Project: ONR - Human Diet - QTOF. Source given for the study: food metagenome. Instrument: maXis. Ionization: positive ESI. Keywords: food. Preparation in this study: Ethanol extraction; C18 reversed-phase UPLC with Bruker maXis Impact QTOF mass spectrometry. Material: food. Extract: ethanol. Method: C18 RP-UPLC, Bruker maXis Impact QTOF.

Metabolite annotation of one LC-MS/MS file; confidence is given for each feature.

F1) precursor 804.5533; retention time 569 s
146.982 (51, C2H5NaO4P+), 184.074 (100), 185.077 (6), 599.506 (18, C39H67O4+), 600.509 (9), 621.485 (62), 622.487 (22), 745.479 (47, C41H71NaO8P+ loss of C3H9N), 746.483 (23), 804.551 (64, C44H80NNaO8P+ (precursor))
Call: The ion is C44H80NNaO8P+. Class: Glycerophospholipids. Confidence 0.98.

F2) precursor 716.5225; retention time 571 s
239.237 (6, C16H31O+), 263.237 (6, C18H31O+), 306.281 (5, C20H36NO+), 313.275 (4), 337.276 (4, C21H37O3+), 573.489 (32, C37H65O4+ loss of C2H10NO4P), 574.491 (11), 575.504 (100, C37H67O4+ loss of C2H8NO4P), 576.508 (38), 577.509 (9)
Call: phosphatidylethanolamine; PE 34:2; C39H74NO8P; [M+H]+.

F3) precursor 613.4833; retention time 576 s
109.102 (12, C8H13+), 121.101 (12, C9H13+), 133.102 (12, C10H13+), 135.117 (13, C10H15+), 159.117 (12, C12H15+), 261.223 (23, C18H29O+), 335.258 (42, C21H35O3+), 337.275 (13, C21H37O3+), 595.471 (18), 613.483 (100, C39H65O5+ (precursor))
Call: Likely formula C39H64O5 ([M+H]+, ion C39H65O5+). Class: Glycerolipids. Confidence 0.95.

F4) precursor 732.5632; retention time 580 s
184.074 (12, C9H12O4+•), 262.254 (28, C18H32N+), 263.239 (9), 280.264 (36, C18H34NO+), 298.275 (23, C18H36NO2+), 534.488 (21, C34H64NO3+ loss of C6H14O7), 552.500 (100, C34H66NO4+ loss of C6H12O6), 553.503 (37), 570.509 (40, C34H68NO5+ loss of C6H10O5), 571.514 (18)
Call: Likely formula C40H77NO10 ([M+H]+, ion C40H78NO10+). Class: Sphingolipids. Confidence 0.99.

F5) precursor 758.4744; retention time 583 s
120.967 (19), 164.009 (62, C2H8NNaO4P+), 184.074 (100), 595.474 (24, C39H63O4+ loss of C2H7NNaO4P), 617.455 (51, C39H62NaO4+ loss of C2H8NO4P), 618.458 (21), 715.430 (23, C39H65NaO8P+ loss of C2H5N), 716.433 (12), 755.547 (22), 758.473 (45, C41H70NNaO8P+ (precursor))
Call: The ion is C41H70NNaO8P+. Class: Glycerophospholipids. Confidence 0.92.

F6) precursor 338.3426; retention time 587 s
83.086 (91, C6H11+), 95.086 (70, C7H11+), 97.102 (100, C7H13+), 100.076 (64, C5H10NO+), 107.086 (53, C8H11+), 114.091 (57, C6H12NO+), 121.102 (79, C9H13+), 135.117 (93, C10H15+), 149.133 (63, C11H17+ loss of C11H27NO), 338.342 (69, C22H44NO+ (precursor))
Call: The ion is C22H44NO+. Class: Fatty Acyls. Confidence 1.00.

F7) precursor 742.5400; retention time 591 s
95.086 (5, C7H11+), 121.101 (3), 184.074 (13, C5H15NO4P+), 263.238 (4, C18H31O+), 265.253 (7, C18H33O+), 337.273 (4), 339.290 (3), 601.520 (100, C39H69O4+ loss of C2H8NO4P), 602.524 (44), 603.526 (10)
Call: The ion is C41H77NO8P+. Class: Glycerophospholipids. Confidence 1.00.

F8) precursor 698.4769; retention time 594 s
121.101 (10, C9H13+), 258.244 (12), 264.268 (11, C18H34N+), 282.281 (22), 335.259 (25, C21H35O3+), 522.488 (100, C33H64NO3+ loss of C5H5O5P), 523.491 (16), 540.500 (25, C33H66NO4+ loss of C5H3O4P), 557.457 (89, C36H61O4+ loss of C2H8NO4P), 558.459 (42)
Call: Fragments are those of a phosphatidylethanolamine. Mass fits PE 33:4, C38H68NO8P, as [M+H]+.

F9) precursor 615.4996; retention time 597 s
95.086 (13, C7H11+), 109.101 (12, C8H13+), 121.102 (11, C9H13+), 135.117 (13, C10H15+), 261.222 (22, C18H29O+), 335.259 (31, C21H35O3+), 337.274 (38, C21H37O3+), 597.489 (25, C39H65O4+ loss of H2O), 598.492 (12), 615.499 (100, C39H67O5+ (precursor))
Call: Ion formula probably C39H67O5+.

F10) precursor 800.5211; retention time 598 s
86.097 (9, C5H12N+), 146.982 (63, C2H5NaO4P+), 184.074 (100), 595.471 (19), 596.475 (8), 617.455 (67), 618.458 (30), 741.447 (41, C41H67NaO8P+ loss of C3H9N), 742.449 (22), 800.520 (62, C44H76NNaO8P+ (precursor))
Call: The ion is C44H76NNaO8P+. Class: Glycerophospholipids. Confidence 0.98.

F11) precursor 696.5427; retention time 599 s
245.227 (6, C18H29+), 250.253 (7, C17H32N+), 262.254 (100, C18H32N+), 263.257 (20), 280.263 (7, C18H34NO+), 516.477 (16, C34H62NO2+ loss of C6H12O6), 518.493 (9, C34H64NO2+ loss of C6H10O6), 557.462 (7), 599.507 (11), 696.540 (7, C40H74NO8+ (precursor))
Call: Likely formula C40H73NO8 ([M+H]+, ion C40H74NO8+). Class: Sphingolipids. Confidence 0.96.

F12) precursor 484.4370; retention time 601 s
85.028 (46, C4H5O2+), 144.104 (11), 219.066 (4), 228.232 (16, C14H30NO+), 256.265 (5), 283.259 (10), 323.334 (4), 425.365 (16, C26H49O4+ loss of C3H9N), 426.371 (5), 484.436 (100, C29H58NO4+ (precursor))
Call: Lipid: CAR 22:0 (C29H57NO4, [M+H]+).

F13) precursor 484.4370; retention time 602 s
85.029 (36, C4H5O2+), 86.033 (4), 144.102 (5, C7H14NO2+), 200.198 (7), 228.232 (9), 283.262 (6), 425.365 (16), 484.438 (100, C29H58NO4+ (precursor))
Call: [M+H]+ of CAR 22:0, C29H57NO4 (rule-based lipid annotation).

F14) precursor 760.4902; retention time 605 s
120.967 (32), 164.009 (100, C2H8NNaO4P+), 184.074 (48), 597.489 (42, C39H65O4+ loss of C2H7NNaO4P), 598.490 (16), 619.472 (83), 620.473 (39), 717.449 (36, C39H67NaO8P+ loss of C2H5N), 718.449 (21), 760.490 (74, C41H72NNaO8P+ (precursor))
Call: The ion is C41H72NNaO8P+. Class: Glycerophospholipids. Confidence 0.98.

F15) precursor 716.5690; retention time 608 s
264.270 (11, C18H34N+), 272.259 (11, C16H34NO2+), 282.280 (22, C18H36NO+), 283.284 (5), 518.493 (7, C34H64NO2+ loss of C6H14O7), 536.505 (100, C34H66NO3+ loss of C6H12O6), 537.508 (38), 538.511 (7), 554.515 (28, C34H68NO4+ loss of C6H10O5), 555.517 (11)
Call: Likely formula C40H77NO9 ([M+H]+, ion C40H78NO9+). Class: Sphingolipids. Confidence 0.99.

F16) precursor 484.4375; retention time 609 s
85.029 (51, C4H5O2+), 181.082 (8), 229.236 (6), 283.266 (8), 311.298 (8), 425.363 (23, C26H49O4+ loss of C3H9N), 468.317 (10), 481.372 (9), 482.356 (6), 484.439 (100, C29H58NO4+ (precursor))
Call: Level 3: CAR 22:0 | C29H57NO4 | [M+H]+.

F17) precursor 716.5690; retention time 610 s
264.270 (12, C18H34N+), 272.259 (13, C16H34NO2+), 282.280 (26, C18H36NO+), 283.283 (5), 518.495 (7, C34H64NO2+ loss of C6H14O7), 536.505 (100, C34H66NO3+ loss of C6H12O6), 537.508 (38), 538.511 (7), 554.515 (25, C34H68NO4+ loss of C6H10O5), 555.518 (9)
Call: Likely formula C40H77NO9 ([M+H]+, ion C40H78NO9+). Class: Sphingolipids. Confidence 0.99.

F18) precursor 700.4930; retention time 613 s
95.086 (4), 184.074 (14, C5H15NO4P+), 225.222 (7, C15H29O+), 262.254 (5, C18H32N+), 304.265 (4), 337.273 (4), 559.473 (100, C36H63O4+ loss of C2H8NO4P), 560.476 (43), 561.480 (9), 599.501 (7)
Call: The ion is C38H71NO8P+. Class: Glycerophospholipids. Confidence 1.00.

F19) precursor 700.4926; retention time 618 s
121.102 (5, C9H13+), 135.118 (4, C10H15+), 184.074 (19, C5H15NO4P+), 337.275 (11, C21H37O3+), 520.514 (5), 559.473 (100, C36H63O4+ loss of C2H8NO4P), 560.477 (42), 561.477 (7), 599.503 (15), 600.505 (7)
Call: The ion is C38H71NO8P+. Class: Glycerophospholipids. Confidence 1.00.

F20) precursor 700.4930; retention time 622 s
121.101 (7, C9H13+), 184.074 (13, C5H15NO4P+), 205.195 (7, C15H25+), 263.238 (6, C18H31O+), 337.275 (21, C21H37O3+), 338.277 (6), 559.473 (100, C36H63O4+ loss of C2H8NO4P), 560.478 (43), 561.480 (9), 599.506 (8)
Call: The ion is C38H71NO8P+. Class: Glycerophospholipids. Confidence 1.00.

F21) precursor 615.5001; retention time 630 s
95.086 (12, C7H11+), 109.102 (12, C8H13+), 121.102 (11, C9H13+), 135.117 (12, C10H15+), 261.222 (19, C18H29O+), 335.259 (31, C21H35O3+), 337.275 (34, C21H37O3+), 597.488 (27, C39H65O4+ loss of H2O), 598.492 (11), 615.499 (100, C39H67O5+ (precursor))
Call: The ion is C39H67O5+. Class: Glycerolipids. Confidence 1.00.

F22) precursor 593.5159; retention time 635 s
95.086 (11, C7H11+), 239.238 (8, C16H31O+), 245.226 (7, C18H29+), 263.238 (13, C18H31O+), 313.275 (100, C19H37O3+), 314.278 (23), 337.275 (74, C21H37O3+), 338.277 (17), 575.505 (22, C37H67O4+ loss of H2O), 576.507 (11)
Call: Likely formula C37H68O5 ([M+H]+, ion C37H69O5+). Class: Glycerolipids. Confidence 1.00.

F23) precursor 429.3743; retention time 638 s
149.097 (19, C10H13O+), 163.112 (14, C11H15O+), 165.092 (100, C10H13O2+), 166.093 (12), 167.072 (13), 175.112 (12, C12H15O+), 177.093 (25), 191.108 (30, C12H15O2+), 205.122 (19, C13H17O2+), 429.370 (19, C29H49O2+ (precursor))
Call: The ion is C29H49O2+. Class: Prenol lipids. Confidence 0.98.
Chance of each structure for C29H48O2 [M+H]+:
  Cc1c(C)c2c(c(C)c1O)CCC(C)(C=CCC(C)CCCC(C)CCCC(C)C)O2 (26%)
  other (74%)

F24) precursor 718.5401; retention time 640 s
109.101 (3), 239.237 (6, C16H31O+), 265.254 (5, C18H33O+), 308.296 (5, C20H38NO+), 339.292 (3), 574.493 (13), 575.500 (4), 577.520 (100, C37H69O4+ loss of C2H8NO4P), 578.524 (41), 579.527 (8)
Call: Lipid: PE 34:1 (C39H76NO8P, [M+H]+).

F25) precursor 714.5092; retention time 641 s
95.086 (3), 121.102 (3), 239.238 (5, C16H31O+), 304.265 (4, C20H34NO+), 313.275 (3), 573.489 (100, C37H65O4+ loss of C2H8NO4P), 574.493 (44), 575.497 (9), 577.521 (22, C37H69O4+ loss of C2H4NO4P), 578.523 (5)
Call: Fragments are those of a phosphatidylethanolamine. Mass fits PE 34:3, C39H72NO8P, as [M+H]+.

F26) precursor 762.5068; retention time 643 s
120.967 (33), 164.009 (100, C2H8NNaO4P+), 184.074 (20), 599.505 (41, C39H67O4+ loss of C2H7NNaO4P), 600.508 (18), 621.488 (66), 622.490 (30), 719.466 (34, C39H69NaO8P+ loss of C2H5N), 720.466 (15), 762.506 (67, C41H74NNaO8P+ (precursor))
Call: The ion is C41H74NNaO8P+. Class: Glycerophospholipids. Confidence 0.95.

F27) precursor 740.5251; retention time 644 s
81.071 (3), 95.086 (5, C7H11+), 109.102 (3), 123.118 (4, C9H15+), 263.238 (10, C18H31O+), 306.281 (7, C20H36NO+), 337.275 (6, C21H37O3+), 599.505 (100, C39H67O4+ loss of C2H8NO4P), 600.509 (46), 601.512 (9)
Call: Level 3: PE 36:4 | C41H74NO8P | [M+H]+.

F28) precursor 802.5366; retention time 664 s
146.982 (71, C2H5NaO4P+), 184.074 (100), 597.485 (24), 619.472 (60), 620.475 (29), 622.577 (12, C39H76NO4+ loss of C5H2NaO4P), 743.465 (42, C41H69NaO8P+ loss of C3H9N), 744.470 (25, C41H70NaO8P+•), 800.577 (17), 802.540 (73, C44H78NNaO8P+ (precursor))
Call: The ion is C44H78NNaO8P+. Class: Glycerophospholipids. Confidence 0.94.

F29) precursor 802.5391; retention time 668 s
86.097 (18, C5H12N+), 146.982 (100, C2H5NaO4P+), 184.075 (66, C12H10NO+), 597.491 (39), 619.474 (96, C41H63O4+ loss of C3H15NNaO4P), 620.473 (38), 621.474 (11), 743.465 (68, C41H69NaO8P+ loss of C3H9N), 744.465 (34), 802.538 (94, C44H78NNaO8P+ (precursor))
Call: Likely formula C44H78NO8P ([M+Na]+, ion C44H78NNaO8P+). Class: Glycerophospholipids. Confidence 0.91.

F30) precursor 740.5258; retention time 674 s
95.086 (4, C7H11+), 123.117 (4), 263.238 (6, C18H31O+), 265.255 (3), 306.281 (5), 337.277 (4), 599.506 (100, C39H67O4+ loss of C2H8NO4P), 600.509 (39), 601.513 (10), 603.538 (12)
Call: phosphatidylethanolamine; PE 36:4; C41H74NO8P; [M+H]+.
